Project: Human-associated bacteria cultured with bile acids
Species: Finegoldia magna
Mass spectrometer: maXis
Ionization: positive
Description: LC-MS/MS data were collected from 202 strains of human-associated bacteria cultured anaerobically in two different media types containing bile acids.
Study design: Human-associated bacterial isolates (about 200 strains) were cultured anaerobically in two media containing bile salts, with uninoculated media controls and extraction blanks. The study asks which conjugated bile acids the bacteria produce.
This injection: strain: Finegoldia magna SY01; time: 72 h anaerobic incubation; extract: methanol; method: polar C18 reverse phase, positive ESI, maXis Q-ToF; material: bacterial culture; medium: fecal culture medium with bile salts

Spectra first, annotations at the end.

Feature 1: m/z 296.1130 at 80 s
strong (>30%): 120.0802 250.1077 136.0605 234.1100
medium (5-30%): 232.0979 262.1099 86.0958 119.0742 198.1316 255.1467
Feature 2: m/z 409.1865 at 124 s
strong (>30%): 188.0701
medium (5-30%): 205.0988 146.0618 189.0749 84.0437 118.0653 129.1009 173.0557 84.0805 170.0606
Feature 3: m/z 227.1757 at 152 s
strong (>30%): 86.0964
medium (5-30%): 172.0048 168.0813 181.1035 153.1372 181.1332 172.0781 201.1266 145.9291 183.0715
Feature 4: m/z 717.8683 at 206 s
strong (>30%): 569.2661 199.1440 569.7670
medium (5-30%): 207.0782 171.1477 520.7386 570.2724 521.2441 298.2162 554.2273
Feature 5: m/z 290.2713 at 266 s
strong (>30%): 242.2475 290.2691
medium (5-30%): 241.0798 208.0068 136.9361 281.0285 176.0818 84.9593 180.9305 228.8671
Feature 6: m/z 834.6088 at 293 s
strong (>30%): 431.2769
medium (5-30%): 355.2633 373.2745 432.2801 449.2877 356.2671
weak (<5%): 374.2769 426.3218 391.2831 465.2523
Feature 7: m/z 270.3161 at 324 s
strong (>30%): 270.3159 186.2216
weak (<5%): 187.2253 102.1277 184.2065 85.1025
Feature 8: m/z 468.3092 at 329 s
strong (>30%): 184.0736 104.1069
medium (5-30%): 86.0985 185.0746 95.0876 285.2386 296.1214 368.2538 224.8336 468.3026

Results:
1 (296.1130): Ion formula C14H18NO6+; adduct and structure open.
2 (409.1865): Ion C22H25N4O4+, likely [M+H]+ of C22H24N4O4; structure open. (p = 0.87)
3 (227.1757): Ion formula C12H23N2O2+; adduct and structure open. (p = 0.91).
Structure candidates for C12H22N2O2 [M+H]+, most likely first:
38% Crotetamide, CC=CC(=O)N(CC)C(CC)C(=O)N(C)C
62% none of these
4 (717.8683): No annotation.
5 (290.2713): Unassigned.
6 (834.6088): Ion formula probably C48H84NO10+.
7 (270.3161): Ion formula C18H40N+; adduct and structure open.
8 (468.3092): [M+H]+ of LPC 14:0, C22H46NO7P (rule-based lipid annotation).
